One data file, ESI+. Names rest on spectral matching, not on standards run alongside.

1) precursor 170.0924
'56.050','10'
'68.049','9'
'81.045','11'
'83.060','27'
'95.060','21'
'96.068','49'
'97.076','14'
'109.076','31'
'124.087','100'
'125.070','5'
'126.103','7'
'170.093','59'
C7H11N3O2, seen as [M+H]+. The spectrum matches 1-Methyl-L-histidine, Cn1cnc(CC(N)C(=O)O)c1 (MSI level 2). The spectrum does not separate it from 3-methylhistidine (Cn1cncc1CC(N)C(=O)O). Belongs to Carboxylic acids and derivatives. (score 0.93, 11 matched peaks). Eluted at 11.4 min.
Annotated peaks: 56.050 C3H6N+ | 68.049 C4H6N+ | 83.060 C4H7N2+ (C3H5NO2 lost) | 95.060 C5H7N2+ (C2H5NO2 lost) | 97.076 C5H9N2+ (C2H3NO2 lost) | 109.076 C6H9N2+ (CH3NO2 lost) | 124.087 C6H10N3+ (CH2O2 lost) | 125.070 C6H9N2O+ (CH3NO lost) | 126.103 C6H12N3+ (CO2 lost) | 170.093 precursor

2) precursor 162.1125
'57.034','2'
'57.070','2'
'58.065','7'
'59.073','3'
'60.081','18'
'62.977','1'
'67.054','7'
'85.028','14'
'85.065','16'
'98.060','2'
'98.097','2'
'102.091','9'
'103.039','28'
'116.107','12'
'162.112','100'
Level 3: C7H15NO3 | [M+H]+ | Carnitine or isomer | C[N+](C)(C)CC(O)CC(=O)[O-]. Class: Organic nitrogen compounds / Organonitrogen compounds. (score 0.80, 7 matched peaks). Eluted at 11.6 min.
Annotated peaks: 57.034 C3H5O+ | 58.065 C3H8N+ | 60.081 C3H10N+ | 85.028 C4H5O2+ (C3H11NO lost) | 102.091 C5H12NO+ (C2H4O2 lost) | 103.039 C4H7O3+ (C3H9N lost) | 162.112 precursor

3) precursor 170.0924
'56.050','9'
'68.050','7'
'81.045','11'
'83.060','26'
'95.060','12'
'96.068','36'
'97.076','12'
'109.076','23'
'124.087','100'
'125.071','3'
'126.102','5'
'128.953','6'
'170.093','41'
[M+H]+, C7H11N3O2, Cn1cncc1CC(N)C(=O)O, 3-methylhistidine [level 2] The spectrum does not separate it from alpha-Methylhistidine (CC(N)(Cc1c[nH]cn1)C(=O)O). Class: Organic acids and derivatives / Carboxylic acids and derivatives. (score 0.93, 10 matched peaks). Eluted at 11.9 min.
Annotated peaks: 56.050 C3H6N+ | 68.050 C4H6N+ | 81.045 C4H5N2+ (C3H7NO2 lost) | 83.060 C4H7N2+ (C3H5NO2 lost) | 95.060 C5H7N2+ (C2H5NO2 lost) | 97.076 C5H9N2+ (C2H3NO2 lost) | 109.076 C6H9N2+ (CH3NO2 lost) | 124.087 C6H10N3+ (CH2O2 lost) | 125.071 C6H9N2O+ (CH3NO lost) | 170.093 precursor

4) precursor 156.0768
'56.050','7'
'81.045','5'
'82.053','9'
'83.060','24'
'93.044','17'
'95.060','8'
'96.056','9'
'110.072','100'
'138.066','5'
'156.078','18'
[M+H]+, C6H9N3O2, NC(Cc1c[nH]cn1)C(=O)O, histidine [level 2]. Compound class: Organic acids and derivatives > Carboxylic acids and derivatives. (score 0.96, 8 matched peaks). Eluted at 12.1 min.
Annotated peaks: 56.050 C3H6N+ | 81.045 C4H5N2+ (C2H5NO2 lost) | 83.060 C4H7N2+ (C2H3NO2 lost) | 93.044 C5H5N2+ (CH5NO2 lost) | 95.060 C5H7N2+ (CH3NO2 lost) | 110.072 C5H8N3+ histidine immonium | 156.078 precursor

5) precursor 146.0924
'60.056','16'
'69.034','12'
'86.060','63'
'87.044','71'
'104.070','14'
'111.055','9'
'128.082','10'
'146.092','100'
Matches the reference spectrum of 4-guanidinobutanoic acid. Formula C5H11N3O2, ion [M+H]+, structure N=C(N)NCCCC(=O)O. Regioisomers cannot be ruled out by MS2. Belongs to Organic acids and derivatives / Carboxylic acids and derivatives. Eluted at 12.4 min.
Annotated peaks: 69.034 C4H5O+ (CH7N3O lost) | 86.060 C4H8NO+ (CH4N2O lost) | 87.044 C4H7O2+ (CH5N3 lost) | 104.070 C4H10NO2+ (CH2N2 lost) | 111.055 C5H7N2O+ (H2O + NH3 lost) | 128.082 C5H10N3O+ (H2O lost) | 146.092 precursor

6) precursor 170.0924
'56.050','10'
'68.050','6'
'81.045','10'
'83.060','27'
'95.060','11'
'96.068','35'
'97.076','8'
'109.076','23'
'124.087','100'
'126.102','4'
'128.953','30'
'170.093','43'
Putatively 3-methylhistidine (C7H11N3O2, [M+H]+): Cn1cncc1CC(N)C(=O)O Alternative with the same formula: alpha-Methylhistidine (CC(N)(Cc1c[nH]cn1)C(=O)O). Belongs to Organic acids and derivatives > Carboxylic acids and derivatives. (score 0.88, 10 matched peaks). Eluted at 12.7 min.
Annotated peaks: 56.050 C3H6N+ | 68.050 C4H6N+ | 81.045 C4H5N2+ (C3H7NO2 lost) | 83.060 C4H7N2+ (C3H5NO2 lost) | 95.060 C5H7N2+ (C2H5NO2 lost) | 97.076 C5H9N2+ (C2H3NO2 lost) | 109.076 C6H9N2+ (CH3NO2 lost) | 124.087 C6H10N3+ (CH2O2 lost) | 170.093 precursor

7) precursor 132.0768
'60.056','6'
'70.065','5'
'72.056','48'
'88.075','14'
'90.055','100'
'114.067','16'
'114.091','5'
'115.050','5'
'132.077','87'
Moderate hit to 3-Guanidinopropionic acid, N=C(N)NCCC(=O)O; C4H9N3O2 as [M+H]+. The formula is firmer than the structure. Compound class: Organic nitrogen compounds > Organonitrogen compounds. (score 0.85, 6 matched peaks). Eluted at 12.7 min.
Annotated peaks: 90.055 C3H8NO2+ (CH2N2 lost) | 114.067 C4H8N3O+ (H2O lost) | 115.050 C4H7N2O2+ (NH3 lost) | 132.077 precursor

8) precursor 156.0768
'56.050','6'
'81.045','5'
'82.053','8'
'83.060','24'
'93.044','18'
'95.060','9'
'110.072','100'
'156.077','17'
[M+H]+, C6H9N3O2, NC(Cc1c[nH]cn1)C(=O)O, histidine [level 2] No standard was run, so an isomer is possible. Belongs to Organic acids and derivatives > Carboxylic acids and derivatives. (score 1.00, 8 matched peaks). Eluted at 12.9 min.
Annotated peaks: 56.050 C3H6N+ | 81.045 C4H5N2+ (C2H5NO2 lost) | 83.060 C4H7N2+ (C2H3NO2 lost) | 93.044 C5H5N2+ (CH5NO2 lost) | 95.060 C5H7N2+ (CH3NO2 lost) | 110.072 C5H8N3+ histidine immonium | 156.077 precursor

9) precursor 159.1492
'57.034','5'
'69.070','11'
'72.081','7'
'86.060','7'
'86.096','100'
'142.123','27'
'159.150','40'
C3:0 Cadaverine, C8H18N2O, [M+H]+, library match (level 2). SMILES CCC(=O)NCCCCCN No standard was run, so an isomer is possible. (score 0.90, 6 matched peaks). Eluted at 15.4 min.
Annotated peaks: 57.034 C3H5O+ | 69.070 C5H9+ (C3H10N2O lost) | 86.060 C4H8NO+ (C4H11N lost) | 86.096 C5H12N+ (C3H7NO lost) | 142.123 C8H16NO+ (NH3 lost) | 159.150 precursor

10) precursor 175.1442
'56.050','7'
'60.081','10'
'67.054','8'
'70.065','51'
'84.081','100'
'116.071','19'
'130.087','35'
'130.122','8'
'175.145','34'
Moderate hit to N6,N6-Dimethyllysine, CN(C)CCCCC(N)C(=O)O; C8H18N2O2 as [M+H]+. The formula is firmer than the structure. (Organic acids and derivatives > Carboxylic acids and derivatives). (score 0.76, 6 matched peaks). Eluted at 15.7 min.
Annotated peaks: 56.050 C3H6N+ | 67.054 C5H7+ | 84.081 C5H10N+ (C3H9NO2 lost) | 130.087 C6H12NO2+ (C2H7N lost) | 130.122 C7H16NO+ (CH3NO lost) | 175.145 precursor

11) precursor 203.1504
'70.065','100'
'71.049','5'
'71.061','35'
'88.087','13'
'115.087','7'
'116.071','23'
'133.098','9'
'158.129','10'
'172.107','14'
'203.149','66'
Neutral formula C8H18N4O2 ([M+H]+); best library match Symmetric dimethylarginine, SMILES CN=C(NC)NCCCC(N)C(=O)O. Class: Organic acids and derivatives / Carboxylic acids and derivatives. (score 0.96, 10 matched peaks). Eluted at 16.0 min.
Annotated peaks: 70.065 C4H8N+ | 71.061 C3H7N2+ | 88.087 C3H10N3+ | 115.087 C5H11N2O+ (C3H8N2O lost) | 116.071 C5H10NO2+ (C3H9N3 lost) | 133.098 C5H13N2O2+ (C3H6N2 lost) | 158.129 C7H16N3O+ (CH3NO lost) | 172.107 C7H14N3O2+ (CH5N lost) | 203.149 precursor

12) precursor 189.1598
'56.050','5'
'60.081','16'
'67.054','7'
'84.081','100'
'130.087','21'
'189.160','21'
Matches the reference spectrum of Nepsilon,nepsilon,nepsilon-trimethyllysine. Formula C9H20N2O2, ion [M+H]+, structure C[N+](C)(C)CCCCC(N)C(=O)[O-]. Stereochemistry is not determined. Belongs to Organic acids and derivatives / Carboxylic acids and derivatives. Eluted at 16.1 min.
Annotated peaks: 56.050 C3H6N+ | 60.081 C3H10N+ protonated trimethylamine | 67.054 C5H7+ | 84.081 C5H10N+ | 130.087 C6H12NO2+ (C3H9N lost) | 189.160 precursor

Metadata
Sample origin: Homo sapiens
MS platform: Q Exactive
Preparation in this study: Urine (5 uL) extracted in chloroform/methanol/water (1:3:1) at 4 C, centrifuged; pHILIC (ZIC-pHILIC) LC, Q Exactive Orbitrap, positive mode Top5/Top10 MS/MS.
Method: pHILIC, Q Exactive, positive mode MS/MS
Extract: chloroform/methanol/water (1:3:1)
Clinical group: resistant hypertension patients
Smoking: NonSmoker
Material: urine
Data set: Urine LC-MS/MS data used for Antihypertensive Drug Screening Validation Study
